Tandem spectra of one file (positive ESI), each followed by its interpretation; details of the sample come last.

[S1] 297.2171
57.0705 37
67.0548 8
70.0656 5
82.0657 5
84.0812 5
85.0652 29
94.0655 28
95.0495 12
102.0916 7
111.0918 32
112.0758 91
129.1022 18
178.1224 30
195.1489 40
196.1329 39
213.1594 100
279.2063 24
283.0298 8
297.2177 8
Ion formula C16H29N2O3+; adduct and structure open. Elutes at 144 s.
Peak assignments: 57.0705: C4H9+ | 67.0548: C5H7+ | 70.0656: C4H8N+ | 82.0657: C5H8N+ | 84.0812: C5H10N+ | 85.0652: C5H9O+ | 94.0655: C6H8N+ | 95.0495: C6H7O+ | 102.0916: C5H12NO+ | 111.0918: C6H11N2+ | 112.0758: C6H10NO+ | 129.1022: C6H13N2O+ | 178.1224: C11H16NO+ | 195.1489: C11H19N2O+ | 196.1329: C11H18NO2+ | 213.1594: C11H21N2O2+ (C5H8O lost) | 279.2063: C16H27N2O2+ (H2O lost) | 297.2177: C16H29N2O3+ precursor

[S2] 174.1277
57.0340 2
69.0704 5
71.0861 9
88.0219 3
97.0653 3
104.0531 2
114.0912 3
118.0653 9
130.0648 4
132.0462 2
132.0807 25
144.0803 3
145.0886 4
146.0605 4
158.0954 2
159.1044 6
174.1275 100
Ion C12H16N+, likely [M+H]+ of C12H15N; structure open. Elutes at 144 s.
Ranked candidates for C12H15N [M+H]+: 29% 2,2,4-Trimethyl-1,2-dihydroquinoline, CC1=CC(C)(C)Nc2ccccc21 | 71% other
Peak assignments: 69.0704: C5H9+ | 71.0861: C5H11+ | 118.0653: C8H8N+ (C4H8 lost) | 130.0648: C9H8N+ (C3H8 lost) | 132.0807: C9H10N+ (C3H6 lost) | 144.0803: C10H10N+ (C2H6 lost) | 145.0886: C10H11N+• | 159.1044: C11H13N+• | 174.1275: C12H16N+ precursor

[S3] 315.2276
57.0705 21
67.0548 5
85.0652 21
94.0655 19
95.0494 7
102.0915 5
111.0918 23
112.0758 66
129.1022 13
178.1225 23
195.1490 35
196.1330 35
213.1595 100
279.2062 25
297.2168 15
Ion C16H31N2O4+, likely [M+H]+ of C16H30N2O4; structure open. Elutes at 145 s.
Ranked candidates for C16H30N2O4 [M+H]+: 15% CC(C)CC(=O)NCC1CCC(NC(=O)CC(C)C)C(O)O1 | 85% other
Peak assignments: 57.0705: C4H9+ | 67.0548: C5H7+ | 85.0652: C5H9O+ | 94.0655: C6H8N+ | 95.0494: C6H7O+ | 102.0915: C5H12NO+ | 111.0918: C6H11N2+ | 112.0758: C6H10NO+ | 129.1022: C6H13N2O+ | 195.1490: C11H19N2O+ | 196.1330: C11H18NO2+ | 213.1595: C11H21N2O2+ | 279.2062: C16H27N2O2+ (2 H2O lost) | 297.2168: C16H29N2O3+ (H2O lost)

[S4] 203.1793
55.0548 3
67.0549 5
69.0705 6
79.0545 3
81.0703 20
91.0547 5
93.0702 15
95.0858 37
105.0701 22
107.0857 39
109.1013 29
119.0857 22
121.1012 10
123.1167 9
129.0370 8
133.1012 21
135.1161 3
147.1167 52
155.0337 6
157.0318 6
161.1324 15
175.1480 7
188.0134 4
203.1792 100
Ion formula C15H23+; adduct and structure open. Elutes at 145 s.
Peak assignments: 55.0548: C4H7+ | 67.0549: C5H7+ | 69.0705: C5H9+ | 79.0545: C6H7+ | 81.0703: C6H9+ | 91.0547: C7H7+ | 93.0702: C7H9+ | 95.0858: C7H11+ | 105.0701: C8H9+ (C7H14 lost) | 107.0857: C8H11+ (C7H12 lost) | 109.1013: C8H13+ (C7H10 lost) | 119.0857: C9H11+ (C6H12 lost) | 121.1012: C9H13+ (C6H10 lost) | 123.1167: C9H15+ (C6H8 lost) | 133.1012: C10H13+ (C5H10 lost) | 135.1161: C10H15+ (C5H8 lost) | 147.1167: C11H15+ (C4H8 lost) | 161.1324: C12H17+ (C3H6 lost) | 175.1480: C13H19+ (C2H4 lost) | 203.1792: C15H23+ precursor

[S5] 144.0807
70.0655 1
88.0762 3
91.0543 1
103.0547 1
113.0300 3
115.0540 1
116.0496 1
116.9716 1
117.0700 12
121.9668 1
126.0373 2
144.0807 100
Ion formula C10H10N+; adduct and structure open. May be an in-source fragment. Elutes at 146 s.
Peak assignments: 91.0543: C7H7+ (C3H3N lost) | 103.0547: C8H7+ (C2H3N lost) | 115.0540: C9H7+ (CH3N lost) | 116.0496: C8H6N+ (C2H4 lost) | 117.0700: C9H9+ (HCN lost) | 144.0807: C10H10N+ precursor

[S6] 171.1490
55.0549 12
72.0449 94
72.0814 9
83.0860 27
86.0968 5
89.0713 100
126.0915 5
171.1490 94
Ion C9H19N2O+, likely [M+H]+ of C9H18N2O; structure open. Elutes at 147 s.
Ranked candidates for C9H18N2O [M+H]+: 38% 3-Cyclohexyl-1,1-dimethylurea, CN(C)C(=O)NC1CCCCC1 | 62% other
Peak assignments: 55.0549: C4H7+ | 72.0449: C3H6NO+ (C6H13N lost) | 72.0814: C4H10N+ (C5H9NO lost) | 83.0860: C6H11+ (C3H8N2O lost) | 86.0968: C5H12N+ (C4H7NO lost) | 89.0713: C3H9N2O+ (C6H10 lost) | 126.0915: C7H12NO+ (C2H7N lost) | 171.1490: C9H19N2O+ precursor

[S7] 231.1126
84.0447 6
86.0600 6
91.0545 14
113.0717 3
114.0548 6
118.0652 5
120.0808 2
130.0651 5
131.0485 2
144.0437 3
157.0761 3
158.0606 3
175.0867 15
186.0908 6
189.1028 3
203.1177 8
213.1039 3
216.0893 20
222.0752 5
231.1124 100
Ion formula C13H15N2O2+; adduct and structure open. Elutes at 148 s.
Peak assignments: 84.0447: C4H6NO+ | 86.0600: C4H8NO+ | 91.0545: C7H7+ | 113.0717: C5H9N2O+ | 114.0548: C5H8NO2+ | 118.0652: C8H8N+ | 120.0808: C8H10N+ | 130.0651: C9H8N+ | 131.0485: C9H7O+ | 144.0437: C9H6NO+ (C4H9NO lost) | 157.0761: C10H9N2+ (C3H6O2 lost) | 158.0606: C10H8NO+ (C3H7NO lost) | 175.0867: C10H11N2O+ (C3H4O lost) | 186.0908: C12H12NO+ (CH3NO lost) | 189.1028: C11H13N2O+ (C2H2O lost) | 203.1177: C12H15N2O+ (CO lost) | 216.0893: C12H12N2O2+• | 231.1124: C13H15N2O2+ precursor

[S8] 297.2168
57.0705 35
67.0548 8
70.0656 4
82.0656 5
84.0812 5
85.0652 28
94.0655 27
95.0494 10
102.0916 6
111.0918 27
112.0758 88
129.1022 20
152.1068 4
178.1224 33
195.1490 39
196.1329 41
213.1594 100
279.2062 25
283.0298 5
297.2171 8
Ion formula C16H29N2O3+; adduct and structure open. Elutes at 150 s.
Peak assignments: 57.0705: C4H9+ | 67.0548: C5H7+ | 70.0656: C4H8N+ | 82.0656: C5H8N+ | 84.0812: C5H10N+ | 85.0652: C5H9O+ | 94.0655: C6H8N+ | 95.0494: C6H7O+ | 102.0916: C5H12NO+ | 111.0918: C6H11N2+ | 112.0758: C6H10NO+ | 129.1022: C6H13N2O+ | 152.1068: C9H14NO+ | 178.1224: C11H16NO+ | 195.1490: C11H19N2O+ | 196.1329: C11H18NO2+ | 213.1594: C11H21N2O2+ (C5H8O lost) | 279.2062: C16H27N2O2+ (H2O lost) | 297.2171: C16H29N2O3+ precursor

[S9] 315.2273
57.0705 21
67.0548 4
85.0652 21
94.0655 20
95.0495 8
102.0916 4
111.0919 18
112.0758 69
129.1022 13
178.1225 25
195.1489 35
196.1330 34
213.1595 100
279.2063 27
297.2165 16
Ion C16H31N2O4+, likely [M+H]+ of C16H30N2O4; structure open. Elutes at 150 s.
Ranked candidates for C16H30N2O4 [M+H]+: 15% CC(C)CC(=O)NCC1CCC(NC(=O)CC(C)C)C(O)O1 | 85% other
Peak assignments: 57.0705: C4H9+ | 67.0548: C5H7+ | 85.0652: C5H9O+ | 94.0655: C6H8N+ | 95.0495: C6H7O+ | 102.0916: C5H12NO+ | 111.0919: C6H11N2+ | 112.0758: C6H10NO+ | 129.1022: C6H13N2O+ | 195.1489: C11H19N2O+ | 196.1330: C11H18NO2+ | 213.1595: C11H21N2O2+ | 279.2063: C16H27N2O2+ (2 H2O lost) | 297.2165: C16H29N2O3+ (H2O lost)

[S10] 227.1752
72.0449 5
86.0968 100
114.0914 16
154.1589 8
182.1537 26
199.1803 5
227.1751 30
Ion formula C12H23N2O2+; adduct and structure open. Class: Carboxylic acids and derivatives. Elutes at 152 s.
Peak assignments: 72.0449: C3H6NO+ | 86.0968: C5H12N+ | 114.0914: C6H12NO+ | 154.1589: C10H20N+ (C2H3NO2 lost) | 182.1537: C11H20NO+ (CH3NO lost) | 199.1803: C11H23N2O+ (CO lost) | 227.1751: C12H23N2O2+ precursor

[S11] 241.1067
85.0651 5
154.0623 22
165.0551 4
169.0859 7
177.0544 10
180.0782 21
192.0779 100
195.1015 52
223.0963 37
Ion C12H17O5+, likely [M+H]+ of C12H16O5; structure open. Elutes at 152 s.
Ranked candidates for C12H16O5 [M+H]+: 19% Tatarinoid A, COc1cc(OC)c(C(=O)C(C)O)cc1OC | 81% other
Peak assignments: 85.0651: C5H9O+ | 154.0623: C8H10O3+• | 165.0551: C9H9O3+ (C3H8O2 lost) | 169.0859: C9H13O3+ (C3H4O2 lost) | 177.0544: C10H9O3+ (C2H8O2 lost) | 180.0782: C10H12O3+• | 192.0779: C11H12O3+• | 195.1015: C11H15O3+ (CH2O2 lost) | 223.0963: C12H15O4+ (H2O lost)

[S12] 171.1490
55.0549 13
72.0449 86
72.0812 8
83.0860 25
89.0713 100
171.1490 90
Ion C9H19N2O+, likely [M+H]+ of C9H18N2O; structure open. Elutes at 153 s.
Ranked candidates for C9H18N2O [M+H]+: 38% 3-Cyclohexyl-1,1-dimethylurea, CN(C)C(=O)NC1CCCCC1 | 62% other
Peak assignments: 55.0549: C4H7+ | 72.0449: C3H6NO+ (C6H13N lost) | 72.0812: C4H10N+ (C5H9NO lost) | 83.0860: C6H11+ (C3H8N2O lost) | 89.0713: C3H9N2O+ (C6H10 lost) | 171.1490: C9H19N2O+ precursor

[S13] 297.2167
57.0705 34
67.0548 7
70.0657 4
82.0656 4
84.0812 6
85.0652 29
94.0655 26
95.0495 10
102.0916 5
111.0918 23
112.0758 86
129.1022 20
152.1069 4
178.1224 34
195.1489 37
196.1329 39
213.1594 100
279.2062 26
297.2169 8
Ion formula C16H29N2O3+; adduct and structure open. Elutes at 155 s.
Peak assignments: 57.0705: C4H9+ | 67.0548: C5H7+ | 70.0657: C4H8N+ | 82.0656: C5H8N+ | 84.0812: C5H10N+ | 85.0652: C5H9O+ | 94.0655: C6H8N+ | 95.0495: C6H7O+ | 102.0916: C5H12NO+ | 111.0918: C6H11N2+ | 112.0758: C6H10NO+ | 129.1022: C6H13N2O+ | 152.1069: C9H14NO+ | 178.1224: C11H16NO+ | 195.1489: C11H19N2O+ | 196.1329: C11H18NO2+ | 213.1594: C11H21N2O2+ (C5H8O lost) | 279.2062: C16H27N2O2+ (H2O lost) | 297.2169: C16H29N2O3+ precursor

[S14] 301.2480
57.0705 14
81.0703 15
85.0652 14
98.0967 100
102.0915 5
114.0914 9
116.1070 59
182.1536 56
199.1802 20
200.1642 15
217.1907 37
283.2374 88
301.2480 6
Ion formula C16H33N2O3+; adduct and structure open. Elutes at 155 s.
Peak assignments: 57.0705: C4H9+ | 81.0703: C6H9+ | 85.0652: C5H9O+ | 98.0967: C6H12N+ | 102.0915: C5H12NO+ | 114.0914: C6H12NO+ | 116.1070: C6H14NO+ | 182.1536: C11H20NO+ | 199.1802: C11H23N2O+ | 200.1642: C11H22NO2+ | 217.1907: C11H25N2O2+ (C5H8O lost) | 283.2374: C16H31N2O2+ (H2O lost) | 301.2480: C16H33N2O3+ precursor

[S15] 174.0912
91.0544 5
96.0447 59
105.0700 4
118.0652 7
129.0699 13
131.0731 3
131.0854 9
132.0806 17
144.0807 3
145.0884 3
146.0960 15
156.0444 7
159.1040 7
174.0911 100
Ion formula C11H12NO+; adduct and structure open. Elutes at 155 s.
Peak assignments: 91.0544: C7H7+ (C4H5NO lost) | 96.0447: C5H6NO+ (C6H6 lost) | 105.0700: C8H9+ (C3H3NO lost) | 118.0652: C8H8N+ (C3H4O lost) | 129.0699: C10H9+ (CH3NO lost) | 131.0854: C10H11+ (HNCO lost) | 132.0806: C9H10N+ (C2H2O lost) | 144.0807: C10H10N+ (CH2O lost) | 146.0960: C10H12N+ (CO lost) | 174.0911: C11H12NO+ precursor

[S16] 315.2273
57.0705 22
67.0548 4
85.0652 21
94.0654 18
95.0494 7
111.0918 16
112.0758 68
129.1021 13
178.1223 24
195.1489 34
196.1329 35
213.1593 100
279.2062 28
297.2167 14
Ion C16H31N2O4+, likely [M+H]+ of C16H30N2O4; structure open. Elutes at 156 s.
Ranked candidates for C16H30N2O4 [M+H]+: 15% CC(C)CC(=O)NCC1CCC(NC(=O)CC(C)C)C(O)O1 | 85% other
Peak assignments: 57.0705: C4H9+ | 67.0548: C5H7+ | 85.0652: C5H9O+ | 94.0654: C6H8N+ | 95.0494: C6H7O+ | 111.0918: C6H11N2+ | 112.0758: C6H10NO+ | 129.1021: C6H13N2O+ | 195.1489: C11H19N2O+ | 196.1329: C11H18NO2+ | 213.1593: C11H21N2O2+ | 279.2062: C16H27N2O2+ (2 H2O lost) | 297.2167: C16H29N2O3+ (H2O lost)

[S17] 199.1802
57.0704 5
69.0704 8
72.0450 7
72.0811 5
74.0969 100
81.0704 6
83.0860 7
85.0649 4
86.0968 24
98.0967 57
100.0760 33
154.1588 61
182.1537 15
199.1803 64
Ion formula C11H23N2O+; adduct and structure open. May be an in-source fragment. Elutes at 156 s.
Peak assignments: 57.0704: C4H9+ | 69.0704: C5H9+ | 72.0450: C3H6NO+ | 72.0811: C4H10N+ | 74.0969: C4H12N+ | 81.0704: C6H9+ | 83.0860: C6H11+ | 85.0649: C5H9O+ | 86.0968: C5H12N+ | 98.0967: C6H12N+ | 100.0760: C5H10NO+ (C6H13N lost) | 154.1588: C10H20N+ (CH3NO lost) | 182.1537: C11H20NO+ (NH3 lost) | 199.1803: C11H23N2O+ precursor

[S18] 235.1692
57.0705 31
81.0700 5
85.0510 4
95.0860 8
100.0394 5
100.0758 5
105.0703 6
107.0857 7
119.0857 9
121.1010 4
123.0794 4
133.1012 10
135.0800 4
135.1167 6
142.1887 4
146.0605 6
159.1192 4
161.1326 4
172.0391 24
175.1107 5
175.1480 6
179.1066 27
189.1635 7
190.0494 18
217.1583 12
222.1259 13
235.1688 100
Ion formula C15H23O2+; adduct and structure open. Elutes at 157 s.
Peak assignments: 57.0705: C4H9+ | 81.0700: C6H9+ | 95.0860: C7H11+ | 105.0703: C8H9+ | 107.0857: C8H11+ | 119.0857: C9H11+ | 121.1010: C9H13+ | 133.1012: C10H13+ | 135.0800: C9H11O+ | 135.1167: C10H15+ | 161.1326: C12H17+ (C3H6O2 lost) | 175.1480: C13H19+ (C2H4O2 lost) | 179.1066: C11H15O2+ (C4H8 lost) | 189.1635: C14H21+ (CH2O2 lost) | 217.1583: C15H21O+ (H2O lost) | 235.1688: C15H23O2+ precursor

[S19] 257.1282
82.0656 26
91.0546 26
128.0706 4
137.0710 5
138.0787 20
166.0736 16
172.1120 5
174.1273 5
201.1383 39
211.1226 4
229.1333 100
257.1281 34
Ion formula C15H17N2O2+; adduct and structure open. Class: Carboxylic acids and derivatives. Elutes at 158 s.
Peak assignments: 82.0656: C5H8N+ | 91.0546: C7H7+ | 128.0706: C6H10NO2+ | 137.0710: C7H9N2O+ | 138.0787: C7H10N2O+• | 166.0736: C8H10N2O2+• | 172.1120: C12H14N+ (C3H3NO2 lost) | 174.1273: C12H16N+ (C3HNO2 lost) | 201.1383: C13H17N2+ (C2O2 lost) | 211.1226: C14H15N2+ (CH2O2 lost) | 229.1333: C14H17N2O+ (CO lost) | 257.1281: C15H17N2O2+ precursor

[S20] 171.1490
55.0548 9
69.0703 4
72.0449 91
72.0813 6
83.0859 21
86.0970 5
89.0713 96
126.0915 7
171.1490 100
Ion C9H19N2O+, likely [M+H]+ of C9H18N2O; structure open. Elutes at 158 s.
Ranked candidates for C9H18N2O [M+H]+: 38% 3-Cyclohexyl-1,1-dimethylurea, CN(C)C(=O)NC1CCCCC1 | 62% other
Peak assignments: 55.0548: C4H7+ | 69.0703: C5H9+ | 72.0449: C3H6NO+ (C6H13N lost) | 72.0813: C4H10N+ (C5H9NO lost) | 83.0859: C6H11+ (C3H8N2O lost) | 86.0970: C5H12N+ (C4H7NO lost) | 89.0713: C3H9N2O+ (C6H10 lost) | 126.0915: C7H12NO+ (C2H7N lost) | 171.1490: C9H19N2O+ precursor

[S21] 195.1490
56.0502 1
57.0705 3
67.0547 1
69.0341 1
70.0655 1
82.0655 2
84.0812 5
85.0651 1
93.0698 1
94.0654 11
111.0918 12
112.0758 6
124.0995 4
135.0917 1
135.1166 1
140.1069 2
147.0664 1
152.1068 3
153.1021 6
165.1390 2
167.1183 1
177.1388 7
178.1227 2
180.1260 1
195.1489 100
Ion formula C11H19N2O+; adduct and structure open. Elutes at 159 s.
Peak assignments: 56.0502: C3H6N+ | 57.0705: C4H9+ | 67.0547: C5H7+ | 69.0341: C4H5O+ | 70.0655: C4H8N+ | 82.0655: C5H8N+ | 84.0812: C5H10N+ | 85.0651: C5H9O+ | 93.0698: C7H9+ | 94.0654: C6H8N+ | 111.0918: C6H11N2+ (C5H8O lost) | 112.0758: C6H10NO+ (C5H9N lost) | 135.0917: C8H11N2+ (C3H8O lost) | 135.1166: C10H15+ (CH4N2O lost) | 140.1069: C8H14NO+ (C3H5N lost) | 152.1068: C9H14NO+ (C2H5N lost) | 153.1021: C8H13N2O+ (C3H6 lost) | 165.1390: C10H17N2+ (CH2O lost) | 167.1183: C9H15N2O+ (C2H4 lost) | 177.1388: C11H17N2+ (H2O lost) | 178.1227: C11H16NO+ (NH3 lost) | 195.1489: C11H19N2O+ precursor

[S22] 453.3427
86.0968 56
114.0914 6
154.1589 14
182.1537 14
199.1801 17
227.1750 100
Ion formula C24H45N4O4+; adduct and structure open. Class: Carboxylic acids and derivatives. Elutes at 159 s.
Peak assignments: 86.0968: C5H12N+ | 114.0914: C6H12NO+ | 154.1589: C10H20N+ | 182.1537: C11H20NO+ | 199.1801: C11H23N2O+ | 227.1750: C12H23N2O2+

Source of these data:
Organism: Streptomyces sp.
Instrument: Q Exactive HF
Data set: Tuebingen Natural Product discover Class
